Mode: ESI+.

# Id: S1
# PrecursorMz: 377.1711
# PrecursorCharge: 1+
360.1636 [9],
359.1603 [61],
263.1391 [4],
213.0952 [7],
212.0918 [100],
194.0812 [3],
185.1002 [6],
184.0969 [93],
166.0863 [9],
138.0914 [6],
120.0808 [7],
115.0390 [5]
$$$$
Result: Likely formula C19H24N2O6 ([M+H]+, ion C19H25N2O6+). Class: Carboxylic acids and derivatives. Confidence 1.00. RT = 218 s.
Chance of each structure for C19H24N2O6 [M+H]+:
- 0.16 O=C(O)CCCC(=O)N1CCCC1C(=O)NC(Cc1ccccc1)C(=O)O (in silico)
- 0.84 something else

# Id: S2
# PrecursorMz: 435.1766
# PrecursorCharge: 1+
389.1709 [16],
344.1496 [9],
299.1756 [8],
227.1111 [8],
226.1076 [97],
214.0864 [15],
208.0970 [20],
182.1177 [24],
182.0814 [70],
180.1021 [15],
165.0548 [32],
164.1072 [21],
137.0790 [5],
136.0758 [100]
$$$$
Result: Likely formula C21H26N2O8 ([M+H]+, ion C21H27N2O8+). Class: Carboxylic acids and derivatives. Confidence 0.91. RT = 218 s

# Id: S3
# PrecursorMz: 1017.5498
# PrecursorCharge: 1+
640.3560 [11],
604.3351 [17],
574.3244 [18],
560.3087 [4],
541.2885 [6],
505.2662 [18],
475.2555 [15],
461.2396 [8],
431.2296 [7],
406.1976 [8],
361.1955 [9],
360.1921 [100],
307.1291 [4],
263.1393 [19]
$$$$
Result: Not annotated. RT = 222 s

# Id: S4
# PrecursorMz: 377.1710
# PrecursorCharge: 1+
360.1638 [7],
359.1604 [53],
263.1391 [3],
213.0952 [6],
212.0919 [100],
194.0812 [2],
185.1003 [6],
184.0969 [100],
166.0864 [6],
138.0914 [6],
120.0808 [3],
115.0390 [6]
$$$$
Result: Likely formula C19H24N2O6 ([M+H]+, ion C19H25N2O6+). Class: Carboxylic acids and derivatives. Confidence 1.00. RT = 223 s.
Chance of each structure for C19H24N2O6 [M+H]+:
- 0.16 O=C(O)CCCC(=O)N1CCCC1C(=O)NC(Cc1ccccc1)C(=O)O (in silico)
- 0.84 something else

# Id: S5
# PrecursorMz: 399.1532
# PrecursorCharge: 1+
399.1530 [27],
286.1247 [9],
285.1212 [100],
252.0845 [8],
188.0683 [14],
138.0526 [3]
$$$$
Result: Likely formula C19H24N2O6 ([M+Na]+, ion C19H24N2NaO6+). Confidence 0.98. RT = 223 s

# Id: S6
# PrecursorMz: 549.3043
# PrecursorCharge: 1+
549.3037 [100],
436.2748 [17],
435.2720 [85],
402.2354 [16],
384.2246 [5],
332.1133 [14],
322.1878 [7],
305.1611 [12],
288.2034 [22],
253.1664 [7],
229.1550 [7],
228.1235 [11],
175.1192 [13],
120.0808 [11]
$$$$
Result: Likely formula C26H40N6O7 ([M+H]+, ion C26H41N6O7+). Confidence 0.90. RT = 228 s

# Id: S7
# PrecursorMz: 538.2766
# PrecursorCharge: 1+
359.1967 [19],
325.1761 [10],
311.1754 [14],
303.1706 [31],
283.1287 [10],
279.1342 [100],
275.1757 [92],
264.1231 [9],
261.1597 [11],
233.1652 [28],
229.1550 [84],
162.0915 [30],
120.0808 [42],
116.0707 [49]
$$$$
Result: Likely formula C26H39N3O9 ([M+H]+, ion C26H40N3O9+). Class: Carboxylic acids and derivatives. Confidence 0.96. RT = 230 s

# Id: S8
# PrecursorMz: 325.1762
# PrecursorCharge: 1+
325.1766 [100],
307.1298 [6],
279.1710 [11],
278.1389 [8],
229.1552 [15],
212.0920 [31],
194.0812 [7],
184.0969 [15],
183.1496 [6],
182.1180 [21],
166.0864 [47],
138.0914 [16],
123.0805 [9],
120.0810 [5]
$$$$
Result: Tentative composition C16H25N2O5+. May be an in-source fragment. Confidence 0.85. RT = 231 s

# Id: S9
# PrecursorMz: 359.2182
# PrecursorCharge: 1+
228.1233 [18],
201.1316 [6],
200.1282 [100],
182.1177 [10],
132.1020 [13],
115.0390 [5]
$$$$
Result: Likely formula C17H30N2O6 ([M+H]+, ion C17H31N2O6+). Class: Carboxylic acids and derivatives. Confidence 1.00. RT = 236 s

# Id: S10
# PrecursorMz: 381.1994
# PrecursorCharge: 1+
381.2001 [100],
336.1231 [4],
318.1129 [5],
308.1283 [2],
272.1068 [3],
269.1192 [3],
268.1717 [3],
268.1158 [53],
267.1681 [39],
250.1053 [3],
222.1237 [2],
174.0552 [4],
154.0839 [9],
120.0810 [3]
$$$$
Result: Likely formula C17H30N2O6 ([M+Na]+, ion C17H30N2NaO6+). Class: Carboxylic acids and derivatives. Confidence 0.95. RT = 237 s.
Chance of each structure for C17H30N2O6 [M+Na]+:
- 0.14 CC(C)CC(NC(=O)C(CC(C)C)NC(=O)CCCC(=O)O)C(=O)O (in silico)
- 0.03 CCC(C)C(NC(=O)C(CC(C)C)NC(=O)CCCC(=O)O)C(=O)O (in silico)
- 0.83 something else

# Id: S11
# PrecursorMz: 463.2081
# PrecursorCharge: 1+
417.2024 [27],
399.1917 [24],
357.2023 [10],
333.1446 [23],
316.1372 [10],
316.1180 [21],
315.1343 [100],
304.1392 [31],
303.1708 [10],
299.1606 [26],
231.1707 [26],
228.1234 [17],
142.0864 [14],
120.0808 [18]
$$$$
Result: Tentative composition C23H31N2O8+. Confidence 0.82. RT = 238 s

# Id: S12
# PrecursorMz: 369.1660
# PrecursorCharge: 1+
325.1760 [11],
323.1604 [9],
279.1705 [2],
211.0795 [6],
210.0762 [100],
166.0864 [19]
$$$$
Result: Composition C17H25N2O7+; not identified further. Class: Carboxylic acids and derivatives. Confidence 0.96. RT = 238 s

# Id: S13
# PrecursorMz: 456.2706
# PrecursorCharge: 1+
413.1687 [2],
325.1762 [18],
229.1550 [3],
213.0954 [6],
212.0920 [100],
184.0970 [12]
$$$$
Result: Likely formula C22H37N3O7 ([M+H]+, ion C22H38N3O7+). Confidence 0.93. RT = 239 s

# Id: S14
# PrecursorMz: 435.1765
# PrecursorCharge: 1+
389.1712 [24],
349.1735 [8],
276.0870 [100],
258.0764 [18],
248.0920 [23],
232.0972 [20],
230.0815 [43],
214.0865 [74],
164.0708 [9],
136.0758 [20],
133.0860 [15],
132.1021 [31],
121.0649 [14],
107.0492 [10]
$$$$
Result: Likely formula C21H26N2O8 ([M+H]+, ion C21H27N2O8+). Class: Carboxylic acids and derivatives. Confidence 0.87. RT = 239 s

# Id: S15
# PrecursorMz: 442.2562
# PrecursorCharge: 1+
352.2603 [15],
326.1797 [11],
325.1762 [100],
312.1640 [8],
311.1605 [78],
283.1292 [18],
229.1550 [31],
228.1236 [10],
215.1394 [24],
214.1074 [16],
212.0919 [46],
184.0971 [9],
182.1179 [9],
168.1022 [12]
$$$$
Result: Likely formula C21H35N3O7 ([M+H]+, ion C21H36N3O7+). Class: Carboxylic acids and derivatives. Confidence 0.97. RT = 240 s

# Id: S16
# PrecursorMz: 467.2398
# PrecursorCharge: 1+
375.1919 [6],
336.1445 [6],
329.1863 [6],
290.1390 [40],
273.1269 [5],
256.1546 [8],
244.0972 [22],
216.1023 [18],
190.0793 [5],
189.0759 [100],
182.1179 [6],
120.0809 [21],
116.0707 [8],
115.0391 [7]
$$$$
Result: Likely formula C23H34N2O8 ([M+H]+, ion C23H35N2O8+). Confidence 0.91. RT = 240 s

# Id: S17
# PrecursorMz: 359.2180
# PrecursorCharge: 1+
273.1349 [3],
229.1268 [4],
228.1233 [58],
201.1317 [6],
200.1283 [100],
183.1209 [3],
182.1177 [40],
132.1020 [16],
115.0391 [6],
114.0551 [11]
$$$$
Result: Likely formula C17H30N2O6 ([M+H]+, ion C17H31N2O6+). Class: Carboxylic acids and derivatives. Confidence 0.97. RT = 243 s

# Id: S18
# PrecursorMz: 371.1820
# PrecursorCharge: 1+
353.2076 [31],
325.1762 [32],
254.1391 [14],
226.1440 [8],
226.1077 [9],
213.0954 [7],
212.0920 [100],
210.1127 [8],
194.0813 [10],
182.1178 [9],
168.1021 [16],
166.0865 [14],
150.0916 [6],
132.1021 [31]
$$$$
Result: Likely formula C17H26N2O7 ([M+H]+, ion C17H27N2O7+). Class: Carboxylic acids and derivatives. Confidence 0.99. RT = 244 s

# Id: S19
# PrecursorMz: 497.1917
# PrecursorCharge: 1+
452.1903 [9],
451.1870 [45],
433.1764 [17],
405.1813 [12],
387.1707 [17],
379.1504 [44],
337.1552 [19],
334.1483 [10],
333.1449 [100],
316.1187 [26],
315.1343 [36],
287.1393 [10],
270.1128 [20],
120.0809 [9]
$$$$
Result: Composition C26H29N2O8+; not identified further. Class: Carboxylic acids and derivatives. Confidence 0.97. RT = 244 s

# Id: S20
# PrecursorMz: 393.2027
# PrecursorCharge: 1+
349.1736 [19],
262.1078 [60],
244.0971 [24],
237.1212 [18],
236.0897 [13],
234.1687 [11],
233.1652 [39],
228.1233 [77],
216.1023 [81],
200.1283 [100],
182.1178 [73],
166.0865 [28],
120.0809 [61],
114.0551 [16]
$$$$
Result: Likely formula C20H28N2O6 ([M+H]+, ion C20H29N2O6+). Class: Carboxylic acids and derivatives. Confidence 0.99. RT = 244 s

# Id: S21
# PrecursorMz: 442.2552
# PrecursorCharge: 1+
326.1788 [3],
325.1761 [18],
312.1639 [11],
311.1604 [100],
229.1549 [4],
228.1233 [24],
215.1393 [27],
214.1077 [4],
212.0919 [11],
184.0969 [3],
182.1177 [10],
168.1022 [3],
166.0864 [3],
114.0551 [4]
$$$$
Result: Likely formula C21H35N3O7 ([M+H]+, ion C21H36N3O7+). Class: Carboxylic acids and derivatives. Confidence 0.98. RT = 245 s

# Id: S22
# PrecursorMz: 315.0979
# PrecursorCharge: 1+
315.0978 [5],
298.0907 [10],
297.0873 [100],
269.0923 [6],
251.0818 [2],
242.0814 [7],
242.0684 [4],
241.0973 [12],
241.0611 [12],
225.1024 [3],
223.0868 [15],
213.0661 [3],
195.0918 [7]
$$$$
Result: Likely formula C16H14N2O5 ([M+H]+, ion C16H15N2O5+). Confidence 0.97. RT = 247 s

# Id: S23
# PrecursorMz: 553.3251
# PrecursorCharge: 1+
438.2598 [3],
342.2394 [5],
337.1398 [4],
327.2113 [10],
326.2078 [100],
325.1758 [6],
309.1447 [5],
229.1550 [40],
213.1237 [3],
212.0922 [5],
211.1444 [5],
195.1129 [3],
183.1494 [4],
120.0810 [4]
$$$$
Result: Likely formula C27H44N4O8 ([M+H]+, ion C27H45N4O8+). Class: Polypeptides. Confidence 0.95. RT = 247 s

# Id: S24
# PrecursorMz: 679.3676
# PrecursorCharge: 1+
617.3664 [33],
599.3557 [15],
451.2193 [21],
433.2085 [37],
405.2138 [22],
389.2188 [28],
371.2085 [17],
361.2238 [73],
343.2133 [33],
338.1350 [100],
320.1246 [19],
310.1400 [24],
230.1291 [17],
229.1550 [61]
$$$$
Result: Unassigned. RT = 248 s

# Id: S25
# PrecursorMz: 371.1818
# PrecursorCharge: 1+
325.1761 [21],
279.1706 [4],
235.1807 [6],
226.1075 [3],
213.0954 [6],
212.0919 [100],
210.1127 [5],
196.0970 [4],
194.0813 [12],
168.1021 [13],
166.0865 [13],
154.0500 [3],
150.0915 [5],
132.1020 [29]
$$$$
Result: Composition C17H27N2O7+; not identified further. Class: Carboxylic acids and derivatives. Confidence 0.99. RT = 249 s

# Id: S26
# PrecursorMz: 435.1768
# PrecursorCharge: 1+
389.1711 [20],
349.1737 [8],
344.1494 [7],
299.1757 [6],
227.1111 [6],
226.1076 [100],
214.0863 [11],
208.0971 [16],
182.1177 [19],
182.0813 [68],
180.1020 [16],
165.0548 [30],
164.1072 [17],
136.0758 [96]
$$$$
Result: Likely formula C21H26N2O8 ([M+H]+, ion C21H27N2O8+). Class: Carboxylic acids and derivatives. Confidence 0.91. RT = 249 s

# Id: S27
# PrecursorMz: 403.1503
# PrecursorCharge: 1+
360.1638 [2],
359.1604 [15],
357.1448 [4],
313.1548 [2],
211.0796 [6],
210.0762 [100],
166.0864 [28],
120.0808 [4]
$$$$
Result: Likely formula C20H22N2O7 ([M+H]+, ion C20H23N2O7+). Class: Carboxylic acids and derivatives. Confidence 0.89. RT = 249 s

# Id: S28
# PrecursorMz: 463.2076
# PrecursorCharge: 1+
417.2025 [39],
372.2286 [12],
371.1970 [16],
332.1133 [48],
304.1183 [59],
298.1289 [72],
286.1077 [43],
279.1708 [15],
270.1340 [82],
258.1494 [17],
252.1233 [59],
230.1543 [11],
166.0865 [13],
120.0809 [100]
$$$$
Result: Likely formula C23H30N2O8 ([M+H]+, ion C23H31N2O8+). Class: Carboxylic acids and derivatives. Confidence 0.93. RT = 251 s

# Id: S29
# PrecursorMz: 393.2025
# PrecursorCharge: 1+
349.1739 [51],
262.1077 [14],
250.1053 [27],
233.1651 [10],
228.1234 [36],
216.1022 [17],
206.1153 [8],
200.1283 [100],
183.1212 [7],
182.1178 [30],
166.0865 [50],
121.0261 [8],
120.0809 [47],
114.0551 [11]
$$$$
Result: Likely formula C20H28N2O6 ([M+H]+, ion C20H29N2O6+). Class: Carboxylic acids and derivatives. Confidence 0.98. RT = 251 s

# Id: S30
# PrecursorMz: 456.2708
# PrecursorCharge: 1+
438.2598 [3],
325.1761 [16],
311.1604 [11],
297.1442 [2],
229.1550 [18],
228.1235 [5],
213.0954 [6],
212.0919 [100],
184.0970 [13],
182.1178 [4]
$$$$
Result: Likely formula C22H37N3O7 ([M+H]+, ion C22H38N3O7+). Confidence 0.92. RT = 252 s

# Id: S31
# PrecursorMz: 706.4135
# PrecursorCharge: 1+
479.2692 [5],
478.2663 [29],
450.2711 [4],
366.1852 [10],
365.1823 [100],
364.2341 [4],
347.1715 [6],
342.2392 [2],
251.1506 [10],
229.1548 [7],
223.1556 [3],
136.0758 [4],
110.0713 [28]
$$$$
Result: Not annotated. RT = 253 s

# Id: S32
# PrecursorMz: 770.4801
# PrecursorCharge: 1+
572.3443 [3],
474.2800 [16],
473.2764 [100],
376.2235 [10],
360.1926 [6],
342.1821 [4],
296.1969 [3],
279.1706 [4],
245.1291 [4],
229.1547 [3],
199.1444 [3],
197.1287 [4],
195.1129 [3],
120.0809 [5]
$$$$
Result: Likely formula C40H63N7O8 ([M+H]+, ion C40H64N7O8+). Class: Polypeptides. Confidence 0.96. RT = 254 s.
Chance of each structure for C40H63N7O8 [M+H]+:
- 0.15 CC(C)CC(NC(=O)C(Cc1ccccc1)NC(=O)C1CCCN1C(=O)C1CCCN1C(=O)C(NC(=O)C(NC(=O)C(N)C(C)C)C(C)C)C(C)C)C(=O)O (in silico)
- 0.85 something else

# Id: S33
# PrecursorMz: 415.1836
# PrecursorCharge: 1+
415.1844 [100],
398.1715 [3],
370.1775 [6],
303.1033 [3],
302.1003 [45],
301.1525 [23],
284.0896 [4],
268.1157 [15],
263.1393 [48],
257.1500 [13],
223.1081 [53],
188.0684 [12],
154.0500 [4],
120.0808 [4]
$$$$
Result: Likely formula C20H28N2O6 ([M+Na]+, ion C20H28N2NaO6+). Class: Carboxylic acids and derivatives. Confidence 0.99. RT = 255 s

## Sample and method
Source: Viridibacillus sp. OK051
Mass spectrometer: Q Exactive
Sample metadata: strain: Viridibacillus sp. OK051; medium: R2A; material: culture supernatant; method: C18 reverse phase, positive mode, Q Exactive; extract: methanol-water (1:1)
Project: Populus trees 153 microbial isolates
Keywords: Populus tree, Plant-microbiome
